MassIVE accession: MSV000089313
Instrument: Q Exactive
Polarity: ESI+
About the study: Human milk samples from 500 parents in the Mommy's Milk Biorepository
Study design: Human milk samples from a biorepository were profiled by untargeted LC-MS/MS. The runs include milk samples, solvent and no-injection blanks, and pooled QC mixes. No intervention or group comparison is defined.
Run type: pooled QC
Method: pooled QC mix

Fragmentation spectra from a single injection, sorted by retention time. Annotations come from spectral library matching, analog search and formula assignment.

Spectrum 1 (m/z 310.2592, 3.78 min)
strong (>30%): 59.050 [C3H7O+]
medium (5-30%): 291.297 282.019 205.855 156.077 156.012 140.953 117.091 [C6H13O2+] 108.045 99.080 [C6H11O+] 91.083 90.977 73.963 57.034 [C3H5O+]
Result: C15H36NO5+; most likely C15H32O5 as [M+NH4]+. No structure assigned. Likely class: Organooxygen compounds.
Possible structures for C15H32O5 [M+NH4]+ (probability): CC(O)COC(C)COC(C)COC(C)COC(C)C: 0.26; 2-[2-[2-(2-propoxypropoxy)propoxy]propoxy]propan-1-ol, CCCOC(C)COC(C)COC(C)COC(C)CO (in silico): 0.08; CCCOCC(C)OCC(C)OCC(C)OCC(C)O: 0.07; CC(C)OC(C)COC(C)COC(C)COC(C)CO: 0.05; not listed: 0.54

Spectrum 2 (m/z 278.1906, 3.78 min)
strong (>30%): 278.191 [C20H24N+ precursor] 233.133 [C18H17+] 105.070 [C8H9+] 91.054 [C7H7+ benzyl/tropylium]
medium (5-30%): 234.136 218.109 [C17H14+•] 205.101 [C16H13+ from *C=C1c2ccccc2CCc2ccccc21] 191.086 [C15H11+] 155.086 [C12H11+] 117.070 [C9H9+] 84.081 [C5H10N+]
weak (<5%): 179.086 [C14H11+] 178.078 129.070 [C10H9+] 118.073 106.073 92.058 58.066 [C3H8N+ dimethyliminium]
Result: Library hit: Amitriptyline; C20H23N; [M+H]+; CN(C)CCC=C1c2ccccc2CCc2ccccc21. Class: Benzenoids / Dibenzocycloheptenes.

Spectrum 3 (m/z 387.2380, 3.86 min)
strong (>30%): 185.117 [C10H17O3+] 167.107 [C10H15O2+] 143.070 [C7H11O3+ from *C1CCC(C(C)C(=O)O)O1] 121.101 [C9H13+] 111.081 [C7H11O+] 93.070 [C7H9+]
medium (5-30%): 203.127 [C10H19O4+] 168.110 144.074 125.060 [C7H9O2+] 83.086 [C6H11+] 83.049 [C5H7O+] 69.034 [C4H5O+] 67.055 [C5H7+]
weak (<5%): 75.044 [C3H7O2+] 71.050 [C4H7O+]
Result: C20H34O7, seen as [M+H]+. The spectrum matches 2-[5-[2-[2-[5-(2-hydroxypropyl)oxolan-2-yl]propanoyloxy]propyl]oxolan-2-yl]propanoic acid, CC(O)CC1CCC(C(C)C(=O)OC(C)CC2CCC(C(C)C(=O)O)O2)O1 (MSI level 2). Compound class: Organic acids and derivatives / Carboxylic acids and derivatives.

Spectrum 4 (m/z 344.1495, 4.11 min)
strong (>30%): 298.108 [C17H16NO4+] 286.108 [C16H16NO4+] 268.097 [C16H14NO3+]
medium (5-30%): 316.118 [C17H18NO5+] 300.124 [C17H18NO4+] 299.111 269.100
Result: C19H22NO5+; most likely C19H21NO5 as [M+H]+. No structure assigned.

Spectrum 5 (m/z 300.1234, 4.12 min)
strong (>30%): 268.097 [C16H14NO3+]
medium (5-30%): 286.108 [C16H16NO4+] 269.100
Result: C17H18NO4+; most likely C17H17NO4 as [M+H]+. No structure assigned. Likely class: Coumarins and derivatives.
Possible structures for C17H17NO4 [M+H]+ (probability): COC(=O)c1cc2cc3c4c(c2oc1=O)CCCN4CCC3 (in silico): 0.20; not listed: 0.80

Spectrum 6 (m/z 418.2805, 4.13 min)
strong (>30%): 199.133 [C11H19O3+] 185.117 [C10H17O3+] 181.122 [C11H17O2+] 167.107 [C10H15O2+] 143.070 [C7H11O3+] 125.096 [C8H13O+]
medium (5-30%): 217.144 [C11H21O4+] 203.128 [C10H19O4+] 200.137 182.126 135.117 [C10H15+] 126.100 125.060 [C7H9O2+] 121.101 [C9H13+] 111.081 [C7H11O+] 107.086 [C8H11+] 93.070 [C7H9+] 81.070 [C6H9+]
Result: C21H40NO7+; most likely C21H36O7 as [M+NH4]+. No structure assigned. Likely class: Carboxylic acids and derivatives.
Possible structures for C21H36O7 [M+NH4]+ (probability): Bonactin, CCC(O)CC1CCC(C(C)C(=O)OC(C)CC2CCC(C(C)C(=O)O)O2)O1: 0.25; homononactyl nonactate, CCC(CC1CCC(C(C)C(=O)O)O1)OC(=O)C(C)C1CCC(CC(C)O)O1: 0.08; Feigrisolide C, CCC(O)CC1CCC(O)C(C)C(=O)OC(C)CC2CCC(O2)C(C)C(=O)O1: 0.07; not listed: 0.60

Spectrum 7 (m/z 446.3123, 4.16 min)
strong (>30%): 199.133 [C11H19O3+] 185.117 [C10H17O3+] 181.122 [C11H17O2+] 167.107 [C10H15O2+] 143.070 [C7H11O3+] 125.096 [C8H13O+]
medium (5-30%): 374.036 324.925 217.143 [C11H21O4+] 203.128 [C10H19O4+] 198.024 125.092 125.060 [C7H9O2+] 121.101 [C9H13+] 111.081 [C7H11O+] 107.086 [C8H11+] 93.070 [C7H9+] 81.070 [C6H9+]
Result: C23H44NO7+; most likely C23H40O7 as [M+NH4]+. No structure assigned. Likely class: Carboxylic acids and derivatives.

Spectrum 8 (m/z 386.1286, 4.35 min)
strong (>30%): 386.128 [C18H20N5O3S+ precursor] 231.125 [C12H15N4O+] 230.117 [C14H16NO2+] 229.109 [C12H13N4O+]
medium (5-30%): 320.151 293.071 [C12H13N4O3S+] 232.128 156.011 [C6H6NO2S+] 108.044 [C6H6NO+] 106.065 [C7H8N+] 92.050 [C6H6N+]
weak (<5%): 377.919 350.857 344.075 312.116
Result: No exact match. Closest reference: Sulfapyrazole, Cc1cc(NS(=O)(=O)c2ccc(N)cc2)n(-c2ccccc2)n1 ([M+H]+ 329.1067), shifted by +57.0215 (+C2H3NO). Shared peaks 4, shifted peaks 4. Ion C18H20N5O3S+, neutral C18H19N5O3S. The formula is firmer than the structure.

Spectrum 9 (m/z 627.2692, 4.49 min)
strong (>30%): 286.108 [C16H16NO4+] 268.097 [C16H14NO3+]
medium (5-30%): 314.138 [C18H20NO4+] 287.111 269.101
Result: Ion formula C36H39N2O8+; adduct and structure open. Likely class: Coumarins and derivatives.
Possible structures for C18H19NO4 [2M+H]+ (probability): Coumarin 314, CCOC(=O)c1cc2cc3c4c(c2oc1=O)CCCN4CCC3: 0.30; not listed: 0.70

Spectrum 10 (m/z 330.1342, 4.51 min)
strong (>30%): 302.103 [C16H16NO5+] 284.092 [C16H14NO4+]
medium (5-30%): 303.106 285.095 257.105
weak (<5%): 98.984
Result: C18H20NO5+; most likely C18H19NO5 as [M+H]+. No structure assigned.

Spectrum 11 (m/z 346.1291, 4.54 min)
strong (>30%): 313.131
medium (5-30%): 346.129 [C18H20NO6+ precursor] 318.098 [C16H16NO6+] 314.134 301.091 300.087 [C16H14NO5+] 286.107 [C16H16NO4+] 284.295 272.091 [C15H14NO4+] 268.097 [C16H14NO3+] 246.113 [C14H16NO3+] 241.110 228.102 [C14H14NO2+] 216.102 [C13H14NO2+] 204.102 [C12H14NO2+] 80.948
weak (<5%): 319.101 285.100
Result: Formula only (level 4): C18H19NO6, [M+H]+.

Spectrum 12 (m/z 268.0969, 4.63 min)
strong (>30%): 268.097 [C16H14NO3+ precursor]
medium (5-30%): 212.107 [C14H14NO+]
weak (<5%): 240.102 [C15H14NO2+] 213.110 184.112 [C13H14N+] 95.086 81.070 [C6H9+] 80.948 73.040
Result: Ion formula C16H14NO3+; adduct and structure open.

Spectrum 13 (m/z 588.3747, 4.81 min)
strong (>30%): 185.117 [C10H17O3+] 167.107 [C10H15O2+] 143.070 [C7H11O3+] 121.101 [C9H13+] 111.081 [C7H11O+]
medium (5-30%): 369.227 [C20H33O6+] 203.128 [C10H19O4+] 168.110 149.096 [C10H13O+] 125.060 [C7H9O2+] 93.070 [C7H9+] 69.034 [C4H5O+] 67.055 [C5H7+]
weak (<5%): 83.086 [C6H11+]
Result: C30H54NO10+; most likely C30H50O10 as [M+NH4]+. No structure assigned. Likely class: Carboxylic acids and derivatives.
Possible structures for C30H50O10 [M+NH4]+ (probability): CC(O)CC1CCC(C(C)C(=O)OC(C)CC2CCC(C(C)C(=O)OC(C)CC3CCC(C(C)C(=O)O)O3)O2)O1 (in silico): 0.22; not listed: 0.78

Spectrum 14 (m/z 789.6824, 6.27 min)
strong (>30%): 184.074 [C5H15NO4P+]
medium (5-30%): 185.077 125.000 [C2H6O4P+] 95.086 [C7H11+] 86.097 [C5H12N+] 81.070 [C6H9+]
Result: [M+H]+ of SM 40:0;O2, C45H93N2O6P (rule-based lipid annotation).

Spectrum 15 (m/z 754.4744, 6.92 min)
strong (>30%): 185.117 [C10H17O3+] 167.107 [C10H15O2+] 121.101 [C9H13+] 111.081 [C7H11O+]
medium (5-30%): 186.121 184.074 168.110 149.097 [C10H13O+] 143.070 [C7H11O3+] 125.060 [C7H9O2+] 107.086 [C8H11+] 95.086 [C7H11+] 93.070 [C7H9+] 83.086 [C6H11+] 81.070 [C6H9+] 79.055 [C6H7+] 69.034 [C4H5O+] 67.055 [C5H7+]
Result: C40H68NO12+; most likely C40H64O12 as [M+NH4]+. No structure assigned. Likely class: Macrolides and analogues.
Possible structures for C40H64O12 [M+NH4]+ (probability): Nonactin, CC1CC2CCC(O2)C(C)C(=O)OC(C)CC2CCC(O2)C(C)C(=O)OC(C)CC2CCC(O2)C(C)C(=O)OC(C)CC2CCC(O2)C(C)C(=O)O1: 0.30; not listed: 0.70

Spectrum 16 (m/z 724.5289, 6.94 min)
strong (>30%): 364.262 [C18H39NO4P+] 361.274 [C23H37O3+] 337.274 [C21H37O3+] 266.285 [C18H36N+] 133.101 [C10H13+] 131.086 [C10H11+] 121.101 [C9H13+] 119.086 [C9H11+] 109.101 [C8H13+] 107.086 [C8H11+] 105.070 [C8H9+] 95.086 [C7H11+] 93.070 [C7H9+] 91.054 [C7H7+] 81.070 [C6H9+] 79.054 [C6H7+] 69.070 [C5H9+] 67.055 [C5H7+]
Result: Ion formula C41H75NO7P+; adduct and structure open. Likely class: Glycerophospholipids.

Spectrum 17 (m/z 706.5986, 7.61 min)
strong (>30%): 411.347 [C25H47O4+] 409.332 [C25H45O4+] 407.316 [C25H43O4+] 109.101 [C8H13+] 95.086 [C7H11+] 81.070 [C6H9+] 71.086 [C5H11+] 67.055 [C5H7+] 57.070 [C4H9+]
medium (5-30%): 412.349 155.143 [C10H19O+] 135.117 [C10H15+] 123.117 [C9H15+] 93.070 [C7H9+] 85.101 [C6H13+] 83.086 [C6H11+] 71.049 [C4H7O+] 69.070 [C5H9+]
Result: Level 3: TG 40:3 | C43H76O6 | [M+NH4]+.

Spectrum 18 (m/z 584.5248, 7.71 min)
strong (>30%): 339.290 [C21H39O3+] 285.243 [C17H33O3+] 71.086 [C5H11+]
medium (5-30%): 549.488 [C35H65O4+] 340.294 313.274 [C19H37O3+] 286.246 149.133 [C11H17+] 133.086 109.101 [C8H13+] 97.101 [C7H13+] 95.086 [C7H11+] 89.060 85.101 [C6H13+] 81.070 [C6H9+] 69.070 [C5H9+] 67.055 [C5H7+] 57.070 [C4H9+]
Result: Lipid: DG 14:0_18:1 (C35H66O5, [M+NH4]+). Chain lengths come from the fragments; sn-positions and double-bond positions are open.

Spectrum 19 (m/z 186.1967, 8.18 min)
strong (>30%): 186.197 [C10H24N3+ precursor] 169.170 [C10H21N2+] 141.139 [C8H17N2+] 119.975 116.952 115.123 [C6H15N2+] 100.112 [C6H14N+] 98.097 [C6H12N+] 72.081 [C4H10N+] 70.066 [C4H8N+]
medium (5-30%): 163.965 143.155 [C8H19N2+] 134.962 126.128 [C8H16N+] 118.967 117.960 114.091 86.084
Result: C10H24N3+; most likely C10H23N3 as [M+H]+. No structure assigned.
